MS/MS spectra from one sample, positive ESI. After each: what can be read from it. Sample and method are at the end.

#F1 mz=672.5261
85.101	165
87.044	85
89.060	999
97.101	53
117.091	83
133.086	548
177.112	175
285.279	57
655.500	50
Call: Likely formula C34H70O11 ([M+NH4]+, ion C34H74NO11+). Class: Organooxygen compounds. Retention time: 11.3 min.
Peak assignments: 85.101: C6H13+; 87.044: C4H7O2+; 89.060: C4H9O2+; 97.101: C7H13+; 117.091: C6H13O2+; 133.086: C6H13O3+; 177.112: C8H17O4+; 285.279: C18H37O2+; 655.500: C34H71O11+ loss of NH3
Chance of each structure for C34H70O11 [M+NH4]+: CCCCCCCCCCCCCCOCCOCCOCCOCCOCCOCCOCCOCCOCCOCCO (0.50); something else (0.50)

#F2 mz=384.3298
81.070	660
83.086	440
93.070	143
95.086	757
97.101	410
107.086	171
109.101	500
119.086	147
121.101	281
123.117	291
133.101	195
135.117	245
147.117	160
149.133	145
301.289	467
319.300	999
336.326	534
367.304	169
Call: Likely formula C23H45NOS ([M+H]+, ion C23H46NOS+). Retention time: 11.3 min.
Peak assignments: 81.070: C6H9+; 83.086: C6H11+; 93.070: C7H9+; 95.086: C7H11+; 97.101: C7H13+; 107.086: C8H11+; 109.101: C8H13+; 119.086: C9H11+; 121.101: C9H13+; 123.117: C9H15+; 133.101: C10H13+; 135.117: C10H15+; 147.117: C11H15+; 149.133: C11H17+; 301.289: C22H37+ loss of CH9NOS; 319.300: C22H39O+ loss of CH7NS; 336.326: C22H42NO+ loss of CH4S; 367.304: C23H43OS+ loss of NH3

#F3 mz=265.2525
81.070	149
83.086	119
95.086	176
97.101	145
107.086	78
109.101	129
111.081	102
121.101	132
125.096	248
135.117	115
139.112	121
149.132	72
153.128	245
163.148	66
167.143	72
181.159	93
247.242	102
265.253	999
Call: Composition C18H33O+; not identified further. Retention time: 11.3 min.
Peak assignments: 81.070: C6H9+; 83.086: C6H11+; 95.086: C7H11+; 97.101: C7H13+; 107.086: C8H11+; 109.101: C8H13+; 111.081: C7H11O+; 121.101: C9H13+; 125.096: C8H13O+; 135.117: C10H15+; 139.112: C9H15O+; 149.132: C11H17+; 153.128: C10H17O+; 163.148: C12H19+; 167.143: C11H19O+ loss of C7H14; 181.159: C12H21O+ loss of C6H12; 247.242: C18H31+ loss of H2O; 265.253: C18H33O+ precursor

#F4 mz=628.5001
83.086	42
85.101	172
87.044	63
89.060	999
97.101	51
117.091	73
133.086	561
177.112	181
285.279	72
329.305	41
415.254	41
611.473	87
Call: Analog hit: Polidocanol | CCCCCCCCCCCCOCCOCCOCCOCCOCCOCCOCCOCCOCCO | [M+NH4]+ | delta +28.0313 | +C2H4. 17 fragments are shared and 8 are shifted. That gives C32H66O10 ([M+NH4]+). Reads as C2H4 more (chain two carbons longer, or two methyls). Retention time: 11.3 min.
Peak assignments: 83.086: C6H11+; 85.101: C6H13+; 87.044: C4H7O2+; 89.060: C4H9O2+; 97.101: C7H13+; 117.091: C6H13O2+; 133.086: C6H13O3+; 177.112: C8H17O4+; 285.279: C18H37O2+; 329.305: C20H41O3+; 415.254: C18H39O10+; 611.473: C32H67O10+ loss of NH3

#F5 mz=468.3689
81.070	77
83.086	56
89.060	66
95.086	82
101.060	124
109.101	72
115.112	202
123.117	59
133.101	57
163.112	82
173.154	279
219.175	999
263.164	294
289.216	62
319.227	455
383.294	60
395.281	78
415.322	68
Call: Likely formula C27H46O5 ([M+NH4]+, ion C27H50NO5+). Retention time: 11.3 min.
Peak assignments: 81.070: C6H9+; 83.086: C6H11+; 95.086: C7H11+; 101.060: C5H9O2+; 109.101: C8H13+; 115.112: C7H15O+; 123.117: C9H15+; 133.101: C10H13+; 163.112: C11H15O+; 173.154: C10H21O2+; 219.175: C15H23O+; 383.294: C26H39O2+ loss of CH11NO3; 415.322: C27H43O3+ loss of 2 H2O + NH3

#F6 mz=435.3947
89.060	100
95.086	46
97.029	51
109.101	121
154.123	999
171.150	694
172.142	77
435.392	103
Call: Composition C27H51N2O2+; not identified further. Retention time: 11.3 min.
Peak assignments: 95.086: C7H11+; 97.029: C5H5O2+; 109.101: C8H13+; 154.123: C9H16NO+; 171.150: C9H19N2O+; 435.392: C27H51N2O2+ precursor

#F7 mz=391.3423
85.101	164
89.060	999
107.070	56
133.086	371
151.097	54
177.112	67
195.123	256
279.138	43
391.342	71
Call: Composition C22H47O5+; not identified further. Retention time: 11.3 min.
Peak assignments: 85.101: C6H13+; 107.070: C4H11O3+; 151.097: C6H15O4+; 195.123: C8H19O5+; 391.342: C22H47O5+ precursor

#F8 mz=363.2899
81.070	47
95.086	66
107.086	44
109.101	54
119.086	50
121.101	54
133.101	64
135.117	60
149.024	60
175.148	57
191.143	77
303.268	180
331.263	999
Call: Composition C23H39O3+; not identified further. Retention time: 11.3 min.
Peak assignments: 81.070: C6H9+; 95.086: C7H11+; 107.086: C8H11+; 109.101: C8H13+; 119.086: C9H11+; 121.101: C9H13+; 133.101: C10H13+; 135.117: C10H15+; 175.148: C13H19+; 191.143: C13H19O+; 303.268: C21H35O+ loss of C2H4O2; 331.263: C22H35O2+ loss of CH4O

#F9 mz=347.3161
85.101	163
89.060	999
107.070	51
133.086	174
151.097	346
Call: Composition C20H43O4+; not identified further. Retention time: 11.4 min.
Peak assignments: 85.101: C6H13+; 107.070: C4H11O3+; 151.097: C6H15O4+

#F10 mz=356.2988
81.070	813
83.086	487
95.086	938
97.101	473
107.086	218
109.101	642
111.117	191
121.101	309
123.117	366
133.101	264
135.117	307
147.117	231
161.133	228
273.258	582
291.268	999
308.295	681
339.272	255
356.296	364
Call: Formula only (level 4): C21H41NOS, [M+H]+. Retention time: 11.4 min.
Peak assignments: 81.070: C6H9+; 83.086: C6H11+; 95.086: C7H11+; 97.101: C7H13+; 107.086: C8H11+; 109.101: C8H13+; 111.117: C8H15+; 121.101: C9H13+; 123.117: C9H15+; 133.101: C10H13+; 135.117: C10H15+; 147.117: C11H15+; 161.133: C12H17+; 273.258: C20H33+ loss of CH9NOS; 291.268: C20H35O+ loss of CH7NS; 308.295: C20H38NO+ loss of CH4S; 339.272: C21H39OS+ loss of NH3; 356.296: C21H42NOS+ precursor

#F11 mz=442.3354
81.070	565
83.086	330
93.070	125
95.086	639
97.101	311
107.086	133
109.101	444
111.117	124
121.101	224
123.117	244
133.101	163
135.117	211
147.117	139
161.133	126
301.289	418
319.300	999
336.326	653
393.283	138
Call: Best formula C25H47NO3S as [M+H]+; not identified further. Retention time: 11.4 min.
Peak assignments: 81.070: C6H9+; 83.086: C6H11+; 93.070: C7H9+; 95.086: C7H11+; 97.101: C7H13+; 107.086: C8H11+; 109.101: C8H13+; 111.117: C8H15+; 121.101: C9H13+; 123.117: C9H15+; 133.101: C10H13+; 135.117: C10H15+; 147.117: C11H15+; 161.133: C12H17+; 301.289: C22H37+; 319.300: C22H39O+; 336.326: C22H42NO+; 393.283: C24H41O2S+ loss of CH7NO

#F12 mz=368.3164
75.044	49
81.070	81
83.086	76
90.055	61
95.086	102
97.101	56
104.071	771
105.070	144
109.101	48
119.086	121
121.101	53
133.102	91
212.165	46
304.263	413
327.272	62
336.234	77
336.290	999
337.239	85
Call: Composition C22H42NO3+; not identified further. Retention time: 11.4 min.
Peak assignments: 75.044: C3H7O2+; 81.070: C6H9+; 83.086: C6H11+; 90.055: C3H8NO2+; 95.086: C7H11+; 97.101: C7H13+; 104.071: C4H10NO2+; 105.070: C8H9+; 109.101: C8H13+; 119.086: C9H11+; 121.101: C9H13+; 133.102: C10H13+; 212.165: C12H22NO2+; 304.263: C20H34NO+ loss of C2H8O2; 336.290: C21H38NO2+ loss of CH4O

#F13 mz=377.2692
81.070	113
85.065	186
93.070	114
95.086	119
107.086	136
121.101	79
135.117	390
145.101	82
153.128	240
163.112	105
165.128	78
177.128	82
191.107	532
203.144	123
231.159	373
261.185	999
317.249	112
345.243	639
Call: Composition C23H37O4+; not identified further. Retention time: 11.5 min.
Peak assignments: 81.070: C6H9+; 85.065: C5H9O+; 93.070: C7H9+; 95.086: C7H11+; 107.086: C8H11+; 121.101: C9H13+; 135.117: C10H15+; 145.101: C11H13+; 153.128: C10H17O+; 163.112: C11H15O+; 165.128: C11H17O+; 177.128: C12H17O+; 191.107: C12H15O2+; 203.144: C14H19O+; 231.159: C12H23O4+; 261.185: C17H25O2+; 317.249: C21H33O2+ loss of C2H4O2; 345.243: C22H33O3+ loss of CH4O

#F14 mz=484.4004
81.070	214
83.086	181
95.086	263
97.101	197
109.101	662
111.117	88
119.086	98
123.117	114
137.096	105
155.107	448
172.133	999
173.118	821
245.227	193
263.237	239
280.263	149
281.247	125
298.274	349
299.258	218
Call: Best ion formula, uncertain: C28H54NO5+. Retention time: 11.5 min.
Peak assignments: 81.070: C6H9+; 83.086: C6H11+; 95.086: C7H11+; 97.101: C7H13+; 109.101: C8H13+; 111.117: C8H15+; 119.086: C9H11+; 123.117: C9H15+; 137.096: C9H13O+; 155.107: C9H15O2+; 172.133: C9H18NO2+; 173.118: C9H17O3+; 245.227: C18H29+; 263.237: C18H31O+; 280.263: C18H34NO+; 281.247: C18H33O2+; 298.274: C18H36NO2+; 299.258: C18H35O3+

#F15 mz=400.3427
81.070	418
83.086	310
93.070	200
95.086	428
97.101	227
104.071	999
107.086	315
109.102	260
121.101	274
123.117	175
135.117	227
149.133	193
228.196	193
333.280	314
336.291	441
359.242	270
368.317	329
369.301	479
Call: Composition C23H46NO4+; not identified further. Retention time: 11.5 min.
Peak assignments: 81.070: C6H9+; 83.086: C6H11+; 93.070: C7H9+; 95.086: C7H11+; 97.101: C7H13+; 107.086: C8H11+; 109.102: C8H13+; 121.101: C9H13+; 123.117: C9H15+; 135.117: C10H15+; 149.133: C11H17+; 228.196: C13H26NO2+; 333.280: C22H37O2+ loss of CH9NO2; 336.291: C21H38NO2+ loss of C2H8O2; 368.317: C22H42NO3+ loss of CH4O; 369.301: C22H41O4+ loss of CH5N

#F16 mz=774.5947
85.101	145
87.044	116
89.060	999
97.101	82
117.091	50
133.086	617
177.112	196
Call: Likely formula C39H80O13 ([M+NH4]+, ion C39H84NO13+). Retention time: 11.5 min.
Peak assignments: 85.101: C6H13+; 87.044: C4H7O2+; 89.060: C4H9O2+; 97.101: C7H13+; 117.091: C6H13O2+; 133.086: C6H13O3+; 177.112: C8H17O4+
Chance of each structure for C39H80O13 [M+NH4]+: CCCCCCCCCCCCCCCOCCOCCOCCOCCOCCOCCOCCOCCOCCOCCOCCOCCO (0.49); something else (0.51)

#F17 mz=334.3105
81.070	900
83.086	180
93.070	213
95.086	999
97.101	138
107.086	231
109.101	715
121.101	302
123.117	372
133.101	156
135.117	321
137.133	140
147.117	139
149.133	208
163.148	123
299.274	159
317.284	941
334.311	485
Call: Composition C22H40NO+; not identified further. Retention time: 11.5 min.
Peak assignments: 81.070: C6H9+; 83.086: C6H11+; 93.070: C7H9+; 95.086: C7H11+; 97.101: C7H13+; 107.086: C8H11+; 109.101: C8H13+; 121.101: C9H13+; 123.117: C9H15+; 133.101: C10H13+; 135.117: C10H15+; 137.133: C10H17+; 147.117: C11H15+; 149.133: C11H17+; 163.148: C12H19+; 299.274: C22H35+ loss of H2O + NH3; 317.284: C22H37O+ loss of NH3; 334.311: C22H40NO+ precursor

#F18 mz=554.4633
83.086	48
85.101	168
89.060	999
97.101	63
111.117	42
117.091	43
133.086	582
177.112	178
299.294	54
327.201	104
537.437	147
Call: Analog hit: Polidocanol | CCCCCCCCCCCCOCCOCCOCCOCCOCCOCCOCCOCCOCCO | [M+NH4]+ | delta -46.0055 | -CH2O2. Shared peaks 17, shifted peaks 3. That gives C29H60O8 ([M+NH4]+). The link is tentative. Retention time: 11.5 min.
Peak assignments: 83.086: C6H11+; 85.101: C6H13+; 97.101: C7H13+; 111.117: C8H15+; 117.091: C6H13O2+; 327.201: C14H31O8+; 537.437: C29H61O8+ loss of NH3

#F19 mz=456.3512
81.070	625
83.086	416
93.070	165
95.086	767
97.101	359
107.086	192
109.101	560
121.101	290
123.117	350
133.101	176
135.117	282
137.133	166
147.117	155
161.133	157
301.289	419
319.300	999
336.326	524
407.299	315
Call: Best ion formula, uncertain: C26H50NO3S+. Retention time: 11.6 min.
Peak assignments: 81.070: C6H9+; 83.086: C6H11+; 93.070: C7H9+; 95.086: C7H11+; 97.101: C7H13+; 107.086: C8H11+; 109.101: C8H13+; 121.101: C9H13+; 123.117: C9H15+; 133.101: C10H13+; 135.117: C10H15+; 137.133: C10H17+; 147.117: C11H15+; 161.133: C12H17+; 301.289: C22H37+; 319.300: C22H39O+; 336.326: C22H42NO+; 407.299: C25H43O2S+ loss of CH7NO

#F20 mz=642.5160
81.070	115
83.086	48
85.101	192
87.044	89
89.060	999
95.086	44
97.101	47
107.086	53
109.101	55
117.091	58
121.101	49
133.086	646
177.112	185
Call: Likely formula C33H68O10 ([M+NH4]+, ion C33H72NO10+). Class: Organooxygen compounds. Retention time: 11.6 min.
Peak assignments: 81.070: C6H9+; 83.086: C6H11+; 85.101: C6H13+; 87.044: C4H7O2+; 89.060: C4H9O2+; 95.086: C7H11+; 97.101: C7H13+; 107.086: C8H11+; 109.101: C8H13+; 117.091: C6H13O2+; 121.101: C9H13+; 133.086: C6H13O3+; 177.112: C8H17O4+
Chance of each structure for C33H68O10 [M+NH4]+: CCCCCCCCCCCCCCCOCCOCCOCCOCCOCCOCCOCCOCCOCCO (0.51); something else (0.49)

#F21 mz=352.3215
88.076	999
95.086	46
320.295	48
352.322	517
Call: Likely formula C22H41NO2 ([M+H]+, ion C22H42NO2+). Class: Oxazinanes. Retention time: 11.6 min.
Peak assignments: 88.076: C4H10NO+; 95.086: C7H11+; 320.295: C21H38NO+ loss of CH4O; 352.322: C22H42NO2+ precursor
Chance of each structure for C22H41NO2 [M+H]+: 1-morpholin-4-yloctadec-9-en-1-one, CCCCCCCCC=CCCCCCCCC(=O)N1CCOCC1 (0.45); something else (0.55)

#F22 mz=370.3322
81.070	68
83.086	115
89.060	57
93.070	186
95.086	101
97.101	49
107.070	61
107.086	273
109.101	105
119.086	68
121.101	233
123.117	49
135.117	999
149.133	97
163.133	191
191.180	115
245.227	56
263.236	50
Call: Best ion formula, uncertain: C22H44NO3+. Retention time: 11.6 min.
Peak assignments: 81.070: C6H9+; 83.086: C6H11+; 93.070: C7H9+; 95.086: C7H11+; 97.101: C7H13+; 107.070: C4H11O3+; 107.086: C8H11+; 109.101: C8H13+; 119.086: C9H11+; 121.101: C9H13+; 123.117: C9H15+; 135.117: C10H15+; 149.133: C11H17+; 163.133: C8H19O3+; 191.180: C14H23+

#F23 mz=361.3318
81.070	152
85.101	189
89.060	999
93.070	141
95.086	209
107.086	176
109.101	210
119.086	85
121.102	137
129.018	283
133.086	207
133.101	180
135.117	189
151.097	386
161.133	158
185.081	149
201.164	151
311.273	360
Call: Likely formula C21H44O4 ([M+H]+, ion C21H45O4+). Retention time: 11.6 min.
Peak assignments: 81.070: C6H9+; 85.101: C6H13+; 93.070: C7H9+; 95.086: C7H11+; 107.086: C8H11+; 109.101: C8H13+; 119.086: C9H11+; 121.102: C9H13+; 133.101: C10H13+; 135.117: C10H15+; 151.097: C6H15O4+; 161.133: C12H17+
Chance of each structure for C21H44O4 [M+H]+: 2-[2-(2-pentadecoxyethoxy)ethoxy]ethanol, CCCCCCCCCCCCCCCOCCOCCOCCO (0.27); something else (0.73)

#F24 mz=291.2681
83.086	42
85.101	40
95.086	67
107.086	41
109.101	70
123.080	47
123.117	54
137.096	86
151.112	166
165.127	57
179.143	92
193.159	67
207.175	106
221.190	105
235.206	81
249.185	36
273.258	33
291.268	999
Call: Composition C20H35O+; not identified further. Retention time: 11.6 min.
Peak assignments: 83.086: C6H11+; 85.101: C6H13+; 95.086: C7H11+; 107.086: C8H11+; 109.101: C8H13+; 123.080: C8H11O+; 123.117: C9H15+; 137.096: C9H13O+; 151.112: C10H15O+; 165.127: C11H17O+; 179.143: C12H19O+; 193.159: C13H21O+ loss of C7H14; 207.175: C14H23O+ loss of C6H12; 221.190: C15H25O+ loss of C5H10; 235.206: C16H27O+ loss of C4H8; 273.258: C20H33+ loss of H2O; 291.268: C20H35O+ precursor

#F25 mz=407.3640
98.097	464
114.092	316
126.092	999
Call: Composition C25H47N2O2+; not identified further. Retention time: 11.7 min.
Peak assignments: 98.097: C6H12N+; 114.092: C6H12NO+; 126.092: C7H12NO+

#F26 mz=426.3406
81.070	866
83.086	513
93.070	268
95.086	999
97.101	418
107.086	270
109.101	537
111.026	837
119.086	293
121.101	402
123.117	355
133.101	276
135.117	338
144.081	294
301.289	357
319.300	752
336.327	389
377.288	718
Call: Best formula C25H47NO2S as [M+H]+; not identified further. Retention time: 11.7 min.
Peak assignments: 81.070: C6H9+; 83.086: C6H11+; 93.070: C7H9+; 95.086: C7H11+; 97.101: C7H13+; 107.086: C8H11+; 109.101: C8H13+; 111.026: C6H7S+; 119.086: C9H11+; 121.101: C9H13+; 123.117: C9H15+; 133.101: C10H13+; 135.117: C10H15+; 144.081: C10H10N+; 301.289: C22H37+; 319.300: C22H39O+; 336.327: C22H42NO+ loss of C3H6OS; 377.288: C24H41OS+ loss of CH7NO

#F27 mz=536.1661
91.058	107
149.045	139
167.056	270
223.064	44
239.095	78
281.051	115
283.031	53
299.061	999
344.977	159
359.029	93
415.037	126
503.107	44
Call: No confident match or formula. Retention time: 11.7 min.

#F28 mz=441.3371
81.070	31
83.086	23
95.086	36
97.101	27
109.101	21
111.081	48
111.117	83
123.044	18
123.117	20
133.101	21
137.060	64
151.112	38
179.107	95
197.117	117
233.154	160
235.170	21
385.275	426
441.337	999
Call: Best ion formula, uncertain: C29H45O3+. Class: Prenol lipids. Retention time: 11.7 min.
Peak assignments: 81.070: C6H9+; 83.086: C6H11+; 95.086: C7H11+; 97.101: C7H13+; 109.101: C8H13+; 111.081: C7H11O+; 111.117: C8H15+; 123.044: C7H7O2+; 123.117: C9H15+; 133.101: C10H13+; 137.060: C8H9O2+; 151.112: C10H15O+; 179.107: C11H15O2+; 197.117: C11H17O3+; 233.154: C15H21O2+; 235.170: C15H23O2+; 385.275: C25H37O3+ loss of C4H8; 441.337: C29H45O3+ precursor

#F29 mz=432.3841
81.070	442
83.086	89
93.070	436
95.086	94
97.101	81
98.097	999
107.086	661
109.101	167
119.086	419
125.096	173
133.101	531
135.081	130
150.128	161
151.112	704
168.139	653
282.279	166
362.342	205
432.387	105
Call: Likely formula C28H49NO2 ([M+H]+, ion C28H50NO2+). Retention time: 11.7 min.
Peak assignments: 81.070: C6H9+; 83.086: C6H11+; 93.070: C7H9+; 95.086: C7H11+; 97.101: C7H13+; 98.097: C6H12N+; 107.086: C8H11+; 109.101: C8H13+; 119.086: C9H11+; 125.096: C8H13O+; 133.101: C10H13+; 135.081: C9H11O+; 150.128: C10H16N+; 151.112: C10H15O+; 168.139: C10H18NO+; 282.279: C18H36NO+; 362.342: C24H44NO+ loss of C4H6O; 432.387: C28H50NO2+ precursor

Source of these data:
Source given for the study: environmental samples
Mass spectrometer: Q-Exactive
Preparation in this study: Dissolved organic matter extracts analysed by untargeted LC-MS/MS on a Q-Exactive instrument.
This injection: method: Q-Exactive LC-MS/MS; material: seawater dissolved organic matter extract
Study: DOM Scripps Pier - 02162016
